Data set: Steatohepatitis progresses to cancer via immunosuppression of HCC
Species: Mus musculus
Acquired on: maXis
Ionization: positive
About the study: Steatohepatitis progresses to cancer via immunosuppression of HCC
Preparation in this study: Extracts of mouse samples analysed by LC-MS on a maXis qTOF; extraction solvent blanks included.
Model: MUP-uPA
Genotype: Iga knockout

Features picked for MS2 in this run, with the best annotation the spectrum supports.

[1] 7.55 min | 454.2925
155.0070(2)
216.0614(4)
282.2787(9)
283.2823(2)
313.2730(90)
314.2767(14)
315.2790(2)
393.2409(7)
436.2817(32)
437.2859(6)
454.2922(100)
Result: lysophosphatidylethanolamine; LPE 16:0; C21H44NO7P; [M+H]+. Branching and the place of the chain on the backbone are not determined.
Peaks:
- 216.0614 = C5H15NO6P+
- 282.2787 = C18H36NO+ (C3H9O6P lost)
- 313.2730 = C19H37O3+ (C2H8NO4P lost)
- 393.2409 = C19H38O6P+ (C2H7NO lost)
- 436.2817 = C21H43NO6P+ (H2O lost)
- 454.2922 = C21H45NO7P+ precursor

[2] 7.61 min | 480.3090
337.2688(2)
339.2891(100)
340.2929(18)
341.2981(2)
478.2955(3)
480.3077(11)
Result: lysophosphatidylethanolamine; LPE 18:1; C23H46NO7P; [M+H]+.
Peaks:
- 339.2891 = C21H39O3+ (C2H8NO4P lost)
- 480.3077 = C23H47NO7P+ precursor

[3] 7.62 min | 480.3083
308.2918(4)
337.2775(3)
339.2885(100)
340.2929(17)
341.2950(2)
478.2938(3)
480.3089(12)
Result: Lipid: LPE 18:1 (C23H46NO7P, [M+H]+). Double-bond position and branching are not determined.
Peaks:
- 308.2918 = C20H38NO+ (C3H9O6P lost)
- 339.2885 = C21H39O3+ (C2H8NO4P lost)
- 480.3089 = C23H47NO7P+ precursor

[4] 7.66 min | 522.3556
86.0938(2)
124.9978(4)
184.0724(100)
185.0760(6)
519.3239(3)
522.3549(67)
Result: Composition C26H53NO7P+; not identified further. Likely class: Glycerophospholipids. Confidence 1.00.
Peaks:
- 184.0724 = C5H15NO4P+
- 522.3549 = C26H53NO7P+ precursor

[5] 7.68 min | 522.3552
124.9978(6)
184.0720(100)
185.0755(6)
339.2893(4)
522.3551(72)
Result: Composition C26H53NO7P+; not identified further. Likely class: Glycerophospholipids. Confidence 1.00.
Peaks:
- 184.0720 = C5H15NO4P+
- 339.2893 = C21H39O3+ (C5H14NO4P lost)
- 522.3551 = C26H53NO7P+ precursor

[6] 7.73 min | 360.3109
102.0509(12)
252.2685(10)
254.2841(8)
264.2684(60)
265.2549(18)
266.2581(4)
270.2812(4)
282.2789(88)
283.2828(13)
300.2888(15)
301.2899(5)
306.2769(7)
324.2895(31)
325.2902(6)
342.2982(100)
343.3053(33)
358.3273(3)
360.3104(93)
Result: C20H41NO4, [M+H]+: Cer 20:0;O3 or an isomer (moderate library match). (ceramide).
Peaks:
- 252.2685 = C17H34N+ (C3H8O4 lost)
- 254.2841 = C17H36N+ (C3H6O4 lost)
- 264.2684 = C18H34N+ (C2H8O4 lost)
- 282.2789 = C18H36NO+ (C2H6O3 lost)
- 300.2888 = C18H38NO2+ (C2H4O2 lost)
- 306.2769 = C20H36NO+ (3 H2O lost)
- 324.2895 = C20H38NO2+ (2 H2O lost)
- 342.2982 = C20H40NO3+ (H2O lost)
- 360.3104 = C20H42NO4+ precursor

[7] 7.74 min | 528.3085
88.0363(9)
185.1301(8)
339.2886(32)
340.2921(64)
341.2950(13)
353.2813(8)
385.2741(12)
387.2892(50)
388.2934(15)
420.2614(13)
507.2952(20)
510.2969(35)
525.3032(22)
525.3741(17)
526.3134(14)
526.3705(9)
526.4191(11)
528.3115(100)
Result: lysophosphatidylethanolamine; LPE 22:5; C27H46NO7P; [M+H]+. Double-bond position and branching are not determined.
Peaks:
- 339.2886 = C21H39O3+ (C6H8NO4P lost)
- 385.2741 = C25H37O3+ (C2H10NO4P lost)
- 387.2892 = C25H39O3+ (C2H8NO4P lost)
- 510.2969 = C27H45NO6P+ (H2O lost)
- 528.3115 = C27H47NO7P+ precursor

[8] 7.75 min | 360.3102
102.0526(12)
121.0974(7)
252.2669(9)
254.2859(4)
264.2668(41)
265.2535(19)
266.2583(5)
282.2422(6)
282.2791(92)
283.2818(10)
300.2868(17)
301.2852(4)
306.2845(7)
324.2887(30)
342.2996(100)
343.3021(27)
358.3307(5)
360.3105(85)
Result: C20H41NO4, [M+H]+: Cer 20:0;O3 or an isomer (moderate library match). Compound class: ceramide.
Peaks:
- 252.2669 = C17H34N+ (C3H8O4 lost)
- 264.2668 = C18H34N+ (C2H8O4 lost)
- 282.2791 = C18H36NO+ (C2H6O3 lost)
- 300.2868 = C18H38NO2+ (C2H4O2 lost)
- 324.2887 = C20H38NO2+ (2 H2O lost)
- 342.2996 = C20H40NO3+ (H2O lost)
- 360.3105 = C20H42NO4+ precursor

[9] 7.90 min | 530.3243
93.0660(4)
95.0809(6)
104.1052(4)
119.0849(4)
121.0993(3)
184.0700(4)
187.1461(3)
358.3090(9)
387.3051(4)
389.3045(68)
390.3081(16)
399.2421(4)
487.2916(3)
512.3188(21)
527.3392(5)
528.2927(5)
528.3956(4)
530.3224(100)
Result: Composition C27H49NO7P+; not identified further. Likely class: Glycerophospholipids. Confidence 0.99.
Peaks:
- 119.0849 = C9H11+
- 358.3090 = C24H40NO+ (C3H9O6P lost)
- 389.3045 = C25H41O3+ (C2H8NO4P lost)
- 530.3224 = C27H49NO7P+ precursor

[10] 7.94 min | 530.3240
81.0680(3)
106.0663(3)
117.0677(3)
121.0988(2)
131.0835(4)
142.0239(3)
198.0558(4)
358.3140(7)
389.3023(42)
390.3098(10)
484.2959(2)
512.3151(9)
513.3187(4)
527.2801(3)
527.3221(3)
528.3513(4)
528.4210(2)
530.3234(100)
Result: Lipid: LPE 22:4 (C27H48NO7P, [M+H]+).
Peaks:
- 389.3023 = C25H41O3+ (C2H8NO4P lost)
- 390.3098 = C21H45NO3P+ (C6H4O4 lost)
- 530.3234 = C27H49NO7P+ precursor

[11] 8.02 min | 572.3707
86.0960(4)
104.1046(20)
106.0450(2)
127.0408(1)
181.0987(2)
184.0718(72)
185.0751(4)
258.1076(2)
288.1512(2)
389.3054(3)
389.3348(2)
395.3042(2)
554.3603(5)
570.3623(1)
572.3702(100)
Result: C30H54NO7P, [M+H]+: LPC 22:4 or an isomer (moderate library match). (lysophosphatidylcholine).
Peaks:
- 184.0718 = C5H15NO4P+
- 258.1076 = C8H21NO6P+
- 389.3054 = C25H41O3+ (C5H14NO4P lost)
- 554.3603 = C30H53NO6P+ (H2O lost)
- 572.3702 = C30H55NO7P+ precursor

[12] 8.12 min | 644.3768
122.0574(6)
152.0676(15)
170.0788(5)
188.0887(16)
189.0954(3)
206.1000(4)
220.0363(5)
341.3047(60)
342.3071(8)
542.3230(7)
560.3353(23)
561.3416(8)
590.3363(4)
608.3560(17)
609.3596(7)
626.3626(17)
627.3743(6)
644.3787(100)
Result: Ion C29H59NO12P+, likely [M+H]+ of C29H58NO12P; structure open. Likely class: Glycerophospholipids. Confidence 0.92.
Candidates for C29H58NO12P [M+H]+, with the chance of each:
- CCCCCCCCCCCCCCCCCC(=O)OCC(O)COP(=O)(O)OCCNCC1(O)OCC(O)C(O)C1O (32%)
- CCCCCCCCCCCCCCCCCC(=O)OC(CO)COP(=O)(O)OCCNCC1(O)OCC(O)C(O)C1O (17%)
- none of these (51%)
Peaks:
- 220.0363 = C7H11NO5P+
- 341.3047 = C21H41O3+
- 542.3230 = C28H49NO7P+ (CH10O5 lost)
- 560.3353 = C28H51NO8P+ (CH8O4 lost)
- 608.3560 = C29H55NO10P+ (2 H2O lost)
- 626.3626 = C29H57NO11P+ (H2O lost)
- 644.3787 = C29H59NO12P+ precursor

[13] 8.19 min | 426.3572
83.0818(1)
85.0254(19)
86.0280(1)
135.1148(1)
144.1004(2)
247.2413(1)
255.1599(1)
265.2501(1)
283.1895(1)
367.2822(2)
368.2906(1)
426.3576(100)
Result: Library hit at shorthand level: CAR 18:1 | C25H47NO4 | [M+H]+. (acylcarnitine).
Peaks:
- 144.1004 = C7H14NO2+
- 247.2413 = C18H31+ (C7H17NO4 lost)
- 265.2501 = C18H33O+ (C7H15NO3 lost)
- 283.1895 = C16H27O4+ (C9H21N lost)
- 367.2822 = C22H39O4+ (C3H9N lost)
- 426.3576 = C25H48NO4+ precursor

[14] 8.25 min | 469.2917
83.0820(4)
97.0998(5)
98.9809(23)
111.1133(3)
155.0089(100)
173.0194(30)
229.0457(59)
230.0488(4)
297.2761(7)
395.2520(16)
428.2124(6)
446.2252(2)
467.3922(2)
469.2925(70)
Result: [M+H]+ of LPG O-16:1, C22H45O8P. Confidence 0.94.
Peaks:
- 155.0089 = C3H8O5P+
- 173.0194 = C3H10O6P+
- 229.0457 = C6H14O7P+
- 297.2761 = C19H37O2+ (C3H9O6P lost)
- 395.2520 = C19H40O6P+ (C3H6O2 lost)
- 469.2925 = C22H46O8P+ precursor

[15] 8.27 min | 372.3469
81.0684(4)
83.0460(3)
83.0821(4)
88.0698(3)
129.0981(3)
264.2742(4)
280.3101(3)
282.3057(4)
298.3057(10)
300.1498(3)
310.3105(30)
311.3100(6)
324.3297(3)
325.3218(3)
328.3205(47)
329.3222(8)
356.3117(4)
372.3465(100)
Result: Composition C22H46NO3+; not identified further. Confidence 0.95.
Peaks:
- 310.3105 = C20H40NO+ (C2H6O2 lost)
- 328.3205 = C20H42NO2+ (C2H4O lost)
- 372.3465 = C22H46NO3+ precursor

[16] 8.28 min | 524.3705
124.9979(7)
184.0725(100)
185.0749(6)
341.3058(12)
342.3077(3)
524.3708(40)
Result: Composition C26H55NO7P+; not identified further. Likely class: Glycerophospholipids. Confidence 1.00.
Peaks:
- 184.0725 = C5H15NO4P+
- 524.3708 = C26H55NO7P+ precursor

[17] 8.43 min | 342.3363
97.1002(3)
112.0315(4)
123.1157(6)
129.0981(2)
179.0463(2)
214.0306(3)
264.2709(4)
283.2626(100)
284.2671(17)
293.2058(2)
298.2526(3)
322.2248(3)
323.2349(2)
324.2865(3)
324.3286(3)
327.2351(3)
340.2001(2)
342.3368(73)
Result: Composition C21H44NO2+; not identified further. Likely class: Organonitrogen compounds. Confidence 0.97.
Peaks:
- 123.1157 = C9H15+
- 283.2626 = C18H35O2+ (C3H9N lost)
- 342.3368 = C21H44NO2+ precursor

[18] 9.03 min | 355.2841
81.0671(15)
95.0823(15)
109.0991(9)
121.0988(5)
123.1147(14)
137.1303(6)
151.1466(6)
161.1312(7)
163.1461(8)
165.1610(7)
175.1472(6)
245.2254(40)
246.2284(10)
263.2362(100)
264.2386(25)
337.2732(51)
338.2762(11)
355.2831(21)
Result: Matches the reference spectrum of MG 18:2: C21H38O4, ion [M+H]+. Compound class: monoacylglycerol.
Peaks:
- 161.1312 = C12H17+ (C9H22O4 lost)
- 175.1472 = C13H19+ (C8H20O4 lost)
- 245.2254 = C18H29+ (C3H10O4 lost)
- 263.2362 = C18H31O+ (C3H8O3 lost)
- 337.2732 = C21H37O3+ (H2O lost)
- 355.2831 = C21H39O4+ precursor

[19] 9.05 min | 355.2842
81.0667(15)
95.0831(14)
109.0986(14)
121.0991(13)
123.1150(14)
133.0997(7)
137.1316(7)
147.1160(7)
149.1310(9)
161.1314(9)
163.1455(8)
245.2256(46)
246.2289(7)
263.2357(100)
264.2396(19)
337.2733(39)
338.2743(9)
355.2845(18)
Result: Lipid MG 18:2 (C21H38O4, [M+H]+), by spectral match. Double-bond position and branching are not determined. (monoacylglycerol).
Peaks:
- 133.0997 = C10H13+
- 137.1316 = C10H17+
- 147.1160 = C11H15+
- 149.1310 = C11H17+
- 161.1314 = C12H17+ (C9H22O4 lost)
- 245.2256 = C18H29+ (C3H10O4 lost)
- 263.2357 = C18H31O+ (C3H8O3 lost)
- 337.2733 = C21H37O3+ (H2O lost)
- 355.2845 = C21H39O4+ precursor

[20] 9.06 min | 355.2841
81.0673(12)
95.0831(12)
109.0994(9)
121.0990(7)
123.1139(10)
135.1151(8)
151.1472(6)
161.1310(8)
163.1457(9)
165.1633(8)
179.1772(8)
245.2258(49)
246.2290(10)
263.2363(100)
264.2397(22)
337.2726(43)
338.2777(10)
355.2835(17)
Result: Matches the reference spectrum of MG 18:2: C21H38O4, ion [M+H]+. The chain is known only by its carbons and double bonds. (monoacylglycerol).
Peaks:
- 151.1472 = C11H19+
- 161.1310 = C12H17+ (C9H22O4 lost)
- 165.1633 = C12H21+ (C9H18O4 lost)
- 245.2258 = C18H29+ (C3H10O4 lost)
- 263.2363 = C18H31O+ (C3H8O3 lost)
- 337.2726 = C21H37O3+ (H2O lost)
- 355.2835 = C21H39O4+ precursor

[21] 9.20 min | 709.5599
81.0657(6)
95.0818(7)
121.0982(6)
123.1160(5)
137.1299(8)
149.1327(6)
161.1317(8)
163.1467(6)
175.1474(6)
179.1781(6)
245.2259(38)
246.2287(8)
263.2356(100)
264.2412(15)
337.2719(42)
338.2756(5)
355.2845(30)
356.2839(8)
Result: Composition C42H77O8+; not identified further. Confidence 1.00.
Peaks:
- 123.1160 = C9H15+
- 149.1327 = C11H17+
- 161.1317 = C12H17+
- 163.1467 = C12H19+
- 175.1474 = C13H19+
- 179.1781 = C13H23+
- 245.2259 = C18H29+
- 263.2356 = C18H31O+
- 337.2719 = C21H37O3+
- 355.2845 = C21H39O4+

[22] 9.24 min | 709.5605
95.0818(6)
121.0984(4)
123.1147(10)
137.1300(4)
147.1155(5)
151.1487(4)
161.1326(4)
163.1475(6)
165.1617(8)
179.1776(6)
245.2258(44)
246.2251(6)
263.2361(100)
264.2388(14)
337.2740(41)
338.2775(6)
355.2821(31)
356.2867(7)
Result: Composition C42H77O8+; not identified further. Confidence 1.00.
Peaks:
- 147.1155 = C11H15+
- 163.1475 = C12H19+
- 245.2258 = C18H29+
- 263.2361 = C18H31O+
- 337.2740 = C21H37O3+
- 355.2821 = C21H39O4+

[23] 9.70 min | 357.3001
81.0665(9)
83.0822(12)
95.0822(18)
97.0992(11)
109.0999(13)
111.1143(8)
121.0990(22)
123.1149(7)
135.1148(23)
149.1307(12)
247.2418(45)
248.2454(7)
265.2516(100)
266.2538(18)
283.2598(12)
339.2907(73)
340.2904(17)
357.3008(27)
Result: C21H40O4, seen as [M+H]+: MG 18:1. Double-bond position and branching are not determined. Class: monoacylglycerol.
Peaks:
- 109.0999 = C8H13+
- 247.2418 = C18H31+ (C3H10O4 lost)
- 265.2516 = C18H33O+ (C3H8O3 lost)
- 357.3008 = C21H41O4+ precursor

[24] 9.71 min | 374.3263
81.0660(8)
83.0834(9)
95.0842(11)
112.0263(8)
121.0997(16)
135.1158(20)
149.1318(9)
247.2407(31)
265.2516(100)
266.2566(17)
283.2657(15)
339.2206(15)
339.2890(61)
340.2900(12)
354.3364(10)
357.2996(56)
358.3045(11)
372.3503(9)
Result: [M+NH4]+ of MG 18:1, C21H40O4. Confidence 0.91.
Peaks:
- 95.0842 = C7H11+
- 121.0997 = C9H13+
- 135.1158 = C10H15+
- 149.1318 = C11H17+
- 247.2407 = C18H31+ (C3H13NO4 lost)
- 265.2516 = C18H33O+ (C3H11NO3 lost)
- 339.2890 = C21H39O3+ (H2O + NH3 lost)
- 357.2996 = C21H41O4+ (NH3 lost)

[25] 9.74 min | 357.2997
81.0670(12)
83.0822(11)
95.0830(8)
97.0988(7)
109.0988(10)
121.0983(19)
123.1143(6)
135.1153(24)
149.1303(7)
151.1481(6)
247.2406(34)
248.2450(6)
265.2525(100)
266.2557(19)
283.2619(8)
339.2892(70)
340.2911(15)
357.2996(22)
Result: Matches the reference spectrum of MG 18:1: C21H40O4, ion [M+H]+. (monoacylglycerol) Co-elutes with 24, which gives this ion as a fragment: possibly formed in the source.
Peaks:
- 151.1481 = C11H19+
- 247.2406 = C18H31+ (C3H10O4 lost)
- 265.2525 = C18H33O+ (C3H8O3 lost)
- 283.2619 = C18H35O2+ (C3H6O2 lost)
- 339.2892 = C21H39O3+ (H2O lost)
- 357.2996 = C21H41O4+ precursor

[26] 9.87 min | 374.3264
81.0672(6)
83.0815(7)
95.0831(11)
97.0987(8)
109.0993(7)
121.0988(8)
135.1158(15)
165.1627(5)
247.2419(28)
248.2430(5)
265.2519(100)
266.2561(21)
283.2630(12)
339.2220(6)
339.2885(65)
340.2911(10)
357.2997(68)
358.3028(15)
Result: [M+NH4]+ of MG 18:1, C21H40O4. Confidence 0.93.
Peaks:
- 135.1158 = C10H15+
- 165.1627 = C12H21+
- 247.2419 = C18H31+ (C3H13NO4 lost)
- 265.2519 = C18H33O+ (C3H11NO3 lost)
- 283.2630 = C18H35O2+ (C3H9NO2 lost)
- 339.2885 = C21H39O3+ (H2O + NH3 lost)
- 357.2997 = C21H41O4+ (NH3 lost)

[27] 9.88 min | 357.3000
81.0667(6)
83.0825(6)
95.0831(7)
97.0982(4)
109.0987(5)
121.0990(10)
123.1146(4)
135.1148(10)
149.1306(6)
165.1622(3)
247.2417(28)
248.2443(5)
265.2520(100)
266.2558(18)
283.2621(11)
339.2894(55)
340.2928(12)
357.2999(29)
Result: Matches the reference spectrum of MG 18:1: C21H40O4, ion [M+H]+. Belongs to monoacylglycerol. May be an in-source fragment of 26.
Peaks:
- 165.1622 = C12H21+ (C9H20O4 lost)
- 247.2417 = C18H31+ (C3H10O4 lost)
- 265.2520 = C18H33O+ (C3H8O3 lost)
- 283.2621 = C18H35O2+ (C3H6O2 lost)
- 339.2894 = C21H39O3+ (H2O lost)
- 357.2999 = C21H41O4+ precursor

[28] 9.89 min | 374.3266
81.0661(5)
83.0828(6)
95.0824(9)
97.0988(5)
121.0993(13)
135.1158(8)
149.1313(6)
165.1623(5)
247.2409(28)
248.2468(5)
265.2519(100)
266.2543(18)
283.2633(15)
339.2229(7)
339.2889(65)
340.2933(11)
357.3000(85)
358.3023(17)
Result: [M+NH4]+ of MG 18:1, C21H40O4. Confidence 0.93.
Peaks:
- 135.1158 = C10H15+
- 149.1313 = C11H17+
- 165.1623 = C12H21+
- 247.2409 = C18H31+ (C3H13NO4 lost)
- 265.2519 = C18H33O+ (C3H11NO3 lost)
- 283.2633 = C18H35O2+ (C3H9NO2 lost)
- 339.2889 = C21H39O3+ (H2O + NH3 lost)
- 357.3000 = C21H41O4+ (NH3 lost)

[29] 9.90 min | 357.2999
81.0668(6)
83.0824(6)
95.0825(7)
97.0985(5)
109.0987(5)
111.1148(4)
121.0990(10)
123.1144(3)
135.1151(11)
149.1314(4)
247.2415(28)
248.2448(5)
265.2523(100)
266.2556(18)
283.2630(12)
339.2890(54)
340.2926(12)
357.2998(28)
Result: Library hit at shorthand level: MG 18:1 | C21H40O4 | [M+H]+. (monoacylglycerol) Possibly an in-source product of 26.
Peaks:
- 149.1314 = C11H17+
- 247.2415 = C18H31+ (C3H10O4 lost)
- 265.2523 = C18H33O+ (C3H8O3 lost)
- 283.2630 = C18H35O2+ (C3H6O2 lost)
- 339.2890 = C21H39O3+ (H2O lost)
- 357.2998 = C21H41O4+ precursor
